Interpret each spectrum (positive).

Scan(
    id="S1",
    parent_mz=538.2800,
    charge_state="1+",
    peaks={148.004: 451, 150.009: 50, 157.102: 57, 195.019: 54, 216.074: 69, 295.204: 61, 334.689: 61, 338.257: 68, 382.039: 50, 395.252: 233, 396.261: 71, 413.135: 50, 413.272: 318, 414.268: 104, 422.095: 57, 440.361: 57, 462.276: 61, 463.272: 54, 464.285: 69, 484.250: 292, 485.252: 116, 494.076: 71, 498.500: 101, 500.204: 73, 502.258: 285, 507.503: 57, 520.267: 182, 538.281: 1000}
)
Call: Taurocholic acid, CC(CCC(=O)NCCS(=O)(=O)O)C1CCC2C3C(O)CC4CC(O)CCC4(C)C3CC(O)C12C or a close isomer (C26H45NO7S, [M+Na]+). Observed at 2.7 min.
Peak formulas, by exact mass: m/z 157.102 C12H13+; m/z 414.268 C22H40NO4S+ (C4H5NaO3 lost); m/z 464.285 C26H42NO4S+ (H3NaO3 lost); m/z 520.267 C26H43NNaO6S+ (H2O lost); m/z 538.281 precursor
Structure candidates for C26H45NO7S [M+Na]+, most likely first: Taurocholic acid, CC(CCC(=O)NCCS(=O)(=O)O)C1CCC2C3C(O)CC4CC(O)CCC4(C)C3CC(O)C12C 0.46; CC(CCC(=O)NCCS(=O)(=O)O)C1CCC2C3CC(O)C4CC(O)CCC4(C)C3CC(O)C12C 0.05; CC(CCC(=O)NCCS(=O)(=O)O)C1CCC2C3C(O)CC4CC(O)CCC4(C)C3(O)CCC12C 0.04; CC1CC(O)CC2CC(O)C3C(CC(O)C4(C)C(C(C)CCC(=O)NCCS(=O)(=O)O)CCC34)C12 0.04; not listed 0.41

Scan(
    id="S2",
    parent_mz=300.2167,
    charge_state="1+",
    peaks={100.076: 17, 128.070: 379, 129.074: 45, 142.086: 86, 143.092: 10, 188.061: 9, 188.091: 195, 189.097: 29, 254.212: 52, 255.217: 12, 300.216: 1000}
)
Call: Likely formula C16H29NO4 ([M+H]+, ion C16H30NO4+). Observed at 2.7 min.
Peak formulas, by exact mass: m/z 100.076 C5H10NO+; m/z 128.070 C6H10NO2+ (C10H20O2 lost); m/z 142.086 C7H12NO2+ (C9H18O2 lost); m/z 188.091 C8H14NO4+ (C8H16 lost); m/z 254.212 C15H28NO2+ (CH2O2 lost); m/z 300.216 precursor
Structure candidates for C16H29NO4 [M+H]+, most likely first: 4-(2-ethylhexoxy)-4-oxo-2-pyrrolidin-1-ylbutanoic acid, CCCCC(CC)COC(=O)CC(C(=O)O)N1CCCC1 0.22; CCCCC(CC)COC(=O)CCN1CCCC1C(=O)O (in silico) 0.08; not listed 0.70

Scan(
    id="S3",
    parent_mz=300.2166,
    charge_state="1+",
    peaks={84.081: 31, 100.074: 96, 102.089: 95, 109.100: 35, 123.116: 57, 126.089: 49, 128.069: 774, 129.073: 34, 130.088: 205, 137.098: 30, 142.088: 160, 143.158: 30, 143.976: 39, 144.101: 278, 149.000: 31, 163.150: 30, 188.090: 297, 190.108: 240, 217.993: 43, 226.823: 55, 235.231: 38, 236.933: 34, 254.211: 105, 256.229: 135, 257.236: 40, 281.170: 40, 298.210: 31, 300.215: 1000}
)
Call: Composition C16H30NO4+; not identified further. Observed at 2.8 min.
Peak formulas, by exact mass: m/z 84.081 C5H10N+; m/z 100.074 C5H10NO+; m/z 109.100 C8H13+ (C8H17NO4 lost); m/z 123.116 C9H15+ (C7H15NO4 lost); m/z 128.069 C6H10NO2+ (C10H20O2 lost); m/z 144.101 C7H14NO2+ (C9H16O2 lost); m/z 188.090 C8H14NO4+ (C8H16 lost); m/z 190.108 C8H16NO4+ (C8H14 lost); m/z 254.211 C15H28NO2+ (CH2O2 lost); m/z 256.229 C15H30NO2+ (CO2 lost)

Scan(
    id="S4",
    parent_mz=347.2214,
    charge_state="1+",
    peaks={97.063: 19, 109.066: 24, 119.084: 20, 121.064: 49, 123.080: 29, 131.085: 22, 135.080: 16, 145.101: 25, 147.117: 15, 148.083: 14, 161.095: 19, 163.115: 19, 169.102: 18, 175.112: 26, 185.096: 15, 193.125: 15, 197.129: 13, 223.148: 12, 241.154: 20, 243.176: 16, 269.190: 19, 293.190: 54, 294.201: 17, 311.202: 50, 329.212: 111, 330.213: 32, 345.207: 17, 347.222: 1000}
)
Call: Likely formula C21H30O4 ([M+H]+, ion C21H31O4+). Observed at 2.8 min.
Peak formulas, by exact mass: m/z 109.066 C7H9O+; m/z 119.084 C9H11+; m/z 121.064 C8H9O+; m/z 123.080 C8H11O+; m/z 131.085 C10H11+; m/z 135.080 C9H11O+; m/z 145.101 C11H13+; m/z 147.117 C11H15+; m/z 161.095 C11H13O+ (C10H18O3 lost); m/z 169.102 C13H13+ (C8H18O4 lost); m/z 175.112 C12H15O+ (C9H16O3 lost); m/z 185.096 C13H13O+ (C8H18O3 lost); m/z 269.190 C19H25O+ (C2H6O3 lost); m/z 293.190 C21H25O+ (3 H2O lost); m/z 311.202 C21H27O2+ (2 H2O lost); m/z 329.212 C21H29O3+ (H2O lost); m/z 347.222 precursor
Structure candidates for C21H30O4 [M+H]+, most likely first: CC12CCC(=O)CC1=CCC1C2C(O)CC2(C)C(C(=O)CO)CCC12 0.44; CC12CCC(=O)C=C1CCC1(C)C3CCC(C(=O)CO)C3CC(O)C21 0.11; CC12CCC3(O)C(CCC4=CC(=O)CCC43C)C1CCC2C(=O)CO 0.07; CC12CC(O)C3C(CCC4=CC(=O)CCC43C)C1CC(O)C2=CCO 0.07; not listed 0.31

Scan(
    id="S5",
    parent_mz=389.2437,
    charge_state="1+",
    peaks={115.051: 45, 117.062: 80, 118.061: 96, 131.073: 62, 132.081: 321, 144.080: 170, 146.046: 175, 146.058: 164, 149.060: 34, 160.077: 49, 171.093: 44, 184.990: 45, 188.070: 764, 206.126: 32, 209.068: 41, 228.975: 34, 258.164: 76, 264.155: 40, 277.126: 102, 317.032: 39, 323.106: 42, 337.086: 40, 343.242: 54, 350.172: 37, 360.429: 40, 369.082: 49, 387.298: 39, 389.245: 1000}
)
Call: Likely formula C22H32N2O4 ([M+H]+, ion C22H33N2O4+). Observed at 3.1 min.
Peak formulas, by exact mass: m/z 115.051 C4H7N2O2+; m/z 132.081 C9H10N+; m/z 144.080 C10H10N+; m/z 149.060 C9H9O2+; m/z 188.070 C11H10NO2+; m/z 389.245 precursor
Structure candidates for C22H32N2O4 [M+H]+, most likely first: CCCCCCCCOC(=O)CCNC(Cc1c[nH]c2ccccc12)C(=O)O (in silico) 0.09; CCCCC(CC)COC(=O)CCNC(Cc1c[nH]c2ccccc12)C(=O)O (in silico) 0.08; not listed 0.83

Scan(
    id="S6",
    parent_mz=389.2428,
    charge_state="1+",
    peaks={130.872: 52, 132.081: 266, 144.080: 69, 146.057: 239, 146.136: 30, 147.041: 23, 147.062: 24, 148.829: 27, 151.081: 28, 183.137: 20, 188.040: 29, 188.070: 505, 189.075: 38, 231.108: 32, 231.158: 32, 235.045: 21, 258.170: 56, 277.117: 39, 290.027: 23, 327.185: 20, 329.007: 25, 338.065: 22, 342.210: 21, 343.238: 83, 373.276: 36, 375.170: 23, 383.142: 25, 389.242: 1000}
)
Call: Likely formula C22H32N2O4 ([M+H]+, ion C22H33N2O4+). Observed at 3.1 min.
Peak formulas, by exact mass: m/z 132.081 C9H10N+; m/z 144.080 C10H10N+; m/z 188.070 C11H10NO2+; m/z 231.158 C12H23O4+ (C10H10N2 lost); m/z 258.170 C13H24NO4+ (C9H9N lost); m/z 277.117 C14H17N2O4+ (C8H16 lost); m/z 343.238 C21H31N2O2+ (CH2O2 lost); m/z 389.242 precursor
Structure candidates for C22H32N2O4 [M+H]+, most likely first: CCCCCCCCOC(=O)CCNC(Cc1c[nH]c2ccccc12)C(=O)O (in silico) 0.09; CCCCC(CC)COC(=O)CCNC(Cc1c[nH]c2ccccc12)C(=O)O (in silico) 0.08; not listed 0.83

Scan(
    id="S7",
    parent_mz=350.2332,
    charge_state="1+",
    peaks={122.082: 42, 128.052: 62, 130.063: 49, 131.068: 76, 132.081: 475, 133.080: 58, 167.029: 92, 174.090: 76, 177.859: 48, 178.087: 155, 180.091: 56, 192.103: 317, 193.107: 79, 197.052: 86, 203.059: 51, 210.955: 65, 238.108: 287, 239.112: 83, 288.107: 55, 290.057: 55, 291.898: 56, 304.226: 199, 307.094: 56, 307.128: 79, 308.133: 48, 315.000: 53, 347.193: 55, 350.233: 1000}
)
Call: Composition C20H32NO4+; not identified further. Observed at 3.1 min.
Peak formulas, by exact mass: m/z 122.082 C4H12NO3+; m/z 132.081 C9H10N+; m/z 174.090 C11H12NO+ (C9H20O3 lost); m/z 178.087 C10H12NO2+ (C10H20O2 lost); m/z 192.103 C11H14NO2+ (C9H18O2 lost); m/z 238.108 C12H16NO4+ (C8H16 lost); m/z 304.226 C19H30NO2+ (CH2O2 lost); m/z 350.233 precursor

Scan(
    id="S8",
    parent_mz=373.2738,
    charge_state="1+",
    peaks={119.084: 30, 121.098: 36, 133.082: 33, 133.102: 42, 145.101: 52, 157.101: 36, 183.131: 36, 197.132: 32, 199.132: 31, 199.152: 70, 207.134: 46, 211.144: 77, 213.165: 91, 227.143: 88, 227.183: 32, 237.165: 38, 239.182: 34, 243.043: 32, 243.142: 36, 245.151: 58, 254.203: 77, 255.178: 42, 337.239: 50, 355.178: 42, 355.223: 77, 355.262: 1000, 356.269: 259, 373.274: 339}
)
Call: Composition C24H37O3+; not identified further. Observed at 3.1 min.
Peak formulas, by exact mass: m/z 133.102 C10H13+; m/z 145.101 C11H13+; m/z 213.165 C16H21+ (C8H16O3 lost); m/z 227.143 C16H19O+ (C8H18O2 lost); m/z 355.262 C24H35O2+ (H2O lost); m/z 373.274 precursor

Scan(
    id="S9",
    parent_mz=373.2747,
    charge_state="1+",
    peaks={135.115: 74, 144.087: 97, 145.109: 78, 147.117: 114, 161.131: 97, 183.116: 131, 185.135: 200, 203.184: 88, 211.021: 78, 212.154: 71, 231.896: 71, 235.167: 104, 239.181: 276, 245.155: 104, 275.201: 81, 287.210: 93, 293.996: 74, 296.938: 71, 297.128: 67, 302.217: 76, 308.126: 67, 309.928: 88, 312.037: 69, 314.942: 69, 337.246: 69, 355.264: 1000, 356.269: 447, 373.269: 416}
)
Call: Composition C24H37O3+; not identified further. Observed at 3.1 min.
Peak formulas, by exact mass: m/z 147.117 C11H15+; m/z 161.131 C12H17+; m/z 183.116 C14H15+ (C10H22O3 lost); m/z 235.167 C15H23O2+ (C9H14O lost); m/z 245.155 C16H21O2+ (C8H16O lost); m/z 275.201 C18H27O2+ (C6H10O lost); m/z 355.264 C24H35O2+ (H2O lost); m/z 373.269 precursor

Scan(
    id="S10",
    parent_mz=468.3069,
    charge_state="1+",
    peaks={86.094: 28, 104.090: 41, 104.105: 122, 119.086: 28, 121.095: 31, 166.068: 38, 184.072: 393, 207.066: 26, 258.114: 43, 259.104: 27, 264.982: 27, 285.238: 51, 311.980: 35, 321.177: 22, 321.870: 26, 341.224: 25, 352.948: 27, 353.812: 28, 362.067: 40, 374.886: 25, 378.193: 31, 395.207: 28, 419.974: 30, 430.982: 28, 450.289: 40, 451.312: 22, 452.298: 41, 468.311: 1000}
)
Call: Fragments are those of a lysophosphatidylcholine. Mass fits LPC 14:0, C22H46NO7P, as [M+H]+. Observed at 3.7 min.
Peak formulas, by exact mass: m/z 119.086 C9H11+; m/z 184.072 C5H15NO4P+; m/z 207.066 C11H11O4+; m/z 341.224 C19H34O3P+ (C3H13NO4 lost); m/z 468.311 precursor

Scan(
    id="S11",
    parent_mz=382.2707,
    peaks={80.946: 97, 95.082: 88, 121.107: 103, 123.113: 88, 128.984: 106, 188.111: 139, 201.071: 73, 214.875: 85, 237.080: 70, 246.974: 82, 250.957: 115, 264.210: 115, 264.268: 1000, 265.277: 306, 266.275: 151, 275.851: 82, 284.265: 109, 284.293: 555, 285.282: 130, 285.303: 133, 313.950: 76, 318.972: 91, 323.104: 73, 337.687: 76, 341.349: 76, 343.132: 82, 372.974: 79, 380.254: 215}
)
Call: Not annotated. Observed at 3.7 min.

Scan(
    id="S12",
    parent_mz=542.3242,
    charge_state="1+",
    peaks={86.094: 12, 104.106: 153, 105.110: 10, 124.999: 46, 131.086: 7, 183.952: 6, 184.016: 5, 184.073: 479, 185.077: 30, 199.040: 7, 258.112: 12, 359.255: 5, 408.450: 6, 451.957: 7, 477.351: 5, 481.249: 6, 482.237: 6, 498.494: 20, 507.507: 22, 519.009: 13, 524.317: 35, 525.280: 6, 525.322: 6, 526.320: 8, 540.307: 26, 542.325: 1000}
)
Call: Lipid: LPC 20:5 (C28H48NO7P, [M+H]+). The chain is known only by its carbons and double bonds. Observed at 3.8 min.
Peak formulas, by exact mass: m/z 104.106 C5H14NO+; m/z 124.999 C2H6O4P+; m/z 184.073 C5H15NO4P+; m/z 524.317 C28H47NO6P+ (H2O lost); m/z 542.325 precursor

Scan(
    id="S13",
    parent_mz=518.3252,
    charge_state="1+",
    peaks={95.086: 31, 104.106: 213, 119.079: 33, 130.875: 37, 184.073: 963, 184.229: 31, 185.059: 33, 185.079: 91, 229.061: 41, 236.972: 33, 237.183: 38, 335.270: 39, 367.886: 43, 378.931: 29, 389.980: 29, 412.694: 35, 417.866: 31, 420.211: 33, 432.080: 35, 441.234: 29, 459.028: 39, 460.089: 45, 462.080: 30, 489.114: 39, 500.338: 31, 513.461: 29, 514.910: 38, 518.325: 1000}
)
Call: Fragments are those of a lysophosphatidylcholine. Mass fits LPC 18:3, C26H48NO7P, as [M+H]+. Observed at 3.8 min.
Peak formulas, by exact mass: m/z 104.106 C5H14NO+; m/z 184.073 C5H15NO4P+; m/z 229.061 C10H14O4P+; m/z 518.325 precursor

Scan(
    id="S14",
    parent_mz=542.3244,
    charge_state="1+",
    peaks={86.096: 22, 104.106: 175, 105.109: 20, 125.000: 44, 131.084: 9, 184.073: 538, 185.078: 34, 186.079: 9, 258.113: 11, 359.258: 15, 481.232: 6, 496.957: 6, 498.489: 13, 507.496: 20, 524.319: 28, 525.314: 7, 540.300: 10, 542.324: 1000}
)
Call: Fragments are those of a lysophosphatidylcholine. Mass fits LPC 20:5, C28H48NO7P, as [M+H]+. The chain is known only by its carbons and double bonds. Observed at 3.8 min.
Peak formulas, by exact mass: m/z 86.096 C5H12N+; m/z 104.106 C5H14NO+; m/z 125.000 C2H6O4P+; m/z 184.073 C5H15NO4P+; m/z 542.324 precursor

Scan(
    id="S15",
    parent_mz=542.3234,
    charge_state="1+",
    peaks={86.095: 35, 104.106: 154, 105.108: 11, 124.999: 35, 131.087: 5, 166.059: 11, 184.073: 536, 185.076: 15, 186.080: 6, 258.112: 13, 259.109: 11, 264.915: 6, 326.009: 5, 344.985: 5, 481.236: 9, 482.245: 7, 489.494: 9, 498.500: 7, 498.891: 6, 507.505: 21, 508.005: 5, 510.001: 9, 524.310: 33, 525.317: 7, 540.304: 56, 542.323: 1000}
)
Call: Lipid: LPC 20:5 (C28H48NO7P, [M+H]+). Double-bond position and branching are not determined. Observed at 3.8 min.
Peak formulas, by exact mass: m/z 86.095 C5H12N+; m/z 104.106 C5H14NO+; m/z 124.999 C2H6O4P+; m/z 184.073 C5H15NO4P+; m/z 524.310 C28H47NO6P+ (H2O lost); m/z 542.323 precursor

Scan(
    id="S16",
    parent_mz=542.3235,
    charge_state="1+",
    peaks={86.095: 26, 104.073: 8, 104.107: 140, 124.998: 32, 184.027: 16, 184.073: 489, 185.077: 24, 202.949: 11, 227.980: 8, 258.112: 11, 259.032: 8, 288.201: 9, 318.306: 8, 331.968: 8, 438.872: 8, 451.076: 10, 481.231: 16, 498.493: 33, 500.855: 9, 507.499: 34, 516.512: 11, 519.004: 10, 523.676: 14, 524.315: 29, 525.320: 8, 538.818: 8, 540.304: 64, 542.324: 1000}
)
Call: lysophosphatidylcholine; LPC 20:5; C28H48NO7P; [M+H]+. Double-bond position and branching are not determined. Observed at 3.8 min.
Peak formulas, by exact mass: m/z 86.095 C5H12N+; m/z 104.107 C5H14NO+; m/z 124.998 C2H6O4P+; m/z 184.073 C5H15NO4P+; m/z 524.315 C28H47NO6P+ (H2O lost); m/z 542.324 precursor

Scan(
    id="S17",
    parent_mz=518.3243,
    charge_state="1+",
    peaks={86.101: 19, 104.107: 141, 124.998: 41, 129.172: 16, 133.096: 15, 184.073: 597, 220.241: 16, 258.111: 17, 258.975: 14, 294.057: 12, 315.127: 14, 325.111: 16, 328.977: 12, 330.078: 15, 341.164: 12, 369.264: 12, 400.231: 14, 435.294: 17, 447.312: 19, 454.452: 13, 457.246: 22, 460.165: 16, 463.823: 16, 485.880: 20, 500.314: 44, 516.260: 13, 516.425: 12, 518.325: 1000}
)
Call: LPC 18:3, C26H48NO7P, [M+H]+; lysophosphatidylcholine by its class-specific fragments. The chain is known only by its carbons and double bonds. Observed at 3.8 min.
Peak formulas, by exact mass: m/z 104.107 C5H14NO+; m/z 184.073 C5H15NO4P+; m/z 500.314 C26H47NO6P+ (H2O lost); m/z 518.325 precursor

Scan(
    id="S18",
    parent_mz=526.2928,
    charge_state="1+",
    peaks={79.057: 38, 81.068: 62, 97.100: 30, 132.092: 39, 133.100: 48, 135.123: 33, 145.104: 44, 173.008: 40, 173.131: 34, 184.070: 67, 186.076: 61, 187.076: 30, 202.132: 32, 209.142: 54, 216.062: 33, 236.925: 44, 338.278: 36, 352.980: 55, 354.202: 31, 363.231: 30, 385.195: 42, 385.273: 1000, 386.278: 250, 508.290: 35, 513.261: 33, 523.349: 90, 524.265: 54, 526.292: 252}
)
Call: Composition C27H45NO7P+; not identified further. Observed at 4.0 min.
Peak formulas, by exact mass: m/z 133.100 C10H13+; m/z 186.076 C8H12NO4+; m/z 385.273 C25H37O3+ (C2H8NO4P lost); m/z 526.292 precursor

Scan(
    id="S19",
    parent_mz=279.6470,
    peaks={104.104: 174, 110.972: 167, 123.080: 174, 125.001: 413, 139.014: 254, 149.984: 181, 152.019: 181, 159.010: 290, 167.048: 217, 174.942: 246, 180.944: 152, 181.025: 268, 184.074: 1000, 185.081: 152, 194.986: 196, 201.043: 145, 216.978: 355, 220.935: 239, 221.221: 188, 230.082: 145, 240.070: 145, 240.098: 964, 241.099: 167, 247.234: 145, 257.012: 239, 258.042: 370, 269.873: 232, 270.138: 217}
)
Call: Unassigned. Observed at 4.0 min.

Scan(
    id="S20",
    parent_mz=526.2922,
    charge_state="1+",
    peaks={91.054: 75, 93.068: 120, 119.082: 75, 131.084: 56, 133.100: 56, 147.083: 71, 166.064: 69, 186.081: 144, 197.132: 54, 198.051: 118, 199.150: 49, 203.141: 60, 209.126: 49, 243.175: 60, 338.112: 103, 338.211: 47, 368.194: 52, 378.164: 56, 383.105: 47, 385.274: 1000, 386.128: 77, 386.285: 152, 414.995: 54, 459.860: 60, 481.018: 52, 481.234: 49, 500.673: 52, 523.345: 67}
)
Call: Level 3: LPE 22:6 | C27H44NO7P | [M+H]+. Observed at 4.0 min.
Peak formulas, by exact mass: m/z 91.054 C7H7+; m/z 133.100 C10H13+; m/z 197.132 C15H17+; m/z 198.051 C5H13NO5P+; m/z 203.141 C14H19O+; m/z 243.175 C17H23O+; m/z 338.112 C16H21NO5P+ (C11H24O2 lost); m/z 378.164 C16H29NO7P+ (C11H16 lost); m/z 385.274 C25H37O3+ (C2H8NO4P lost); m/z 481.234 C25H38O7P+ (C2H7N lost)

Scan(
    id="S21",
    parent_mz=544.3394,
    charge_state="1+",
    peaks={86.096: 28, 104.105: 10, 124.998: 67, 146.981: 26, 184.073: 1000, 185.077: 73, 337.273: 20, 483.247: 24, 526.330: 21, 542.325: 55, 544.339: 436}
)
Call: Likely formula C28H50NO7P ([M+H]+, ion C28H51NO7P+). Observed at 4.1 min.
Peak formulas, by exact mass: m/z 124.998 C2H6O4P+; m/z 184.073 C5H15NO4P+; m/z 544.339 precursor

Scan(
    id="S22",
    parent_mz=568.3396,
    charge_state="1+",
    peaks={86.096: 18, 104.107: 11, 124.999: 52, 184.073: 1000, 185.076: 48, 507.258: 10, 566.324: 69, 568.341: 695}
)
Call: Composition C30H51NO7P+; not identified further. Observed at 4.1 min.
Peak formulas, by exact mass: m/z 124.999 C2H6O4P+; m/z 184.073 C5H15NO4P+; m/z 568.341 precursor

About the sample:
Instrument: maXis
Preparation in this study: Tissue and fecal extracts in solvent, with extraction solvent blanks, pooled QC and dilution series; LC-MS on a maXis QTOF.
This injection: run type: pooled QC
Project: CalTech murine model autism study
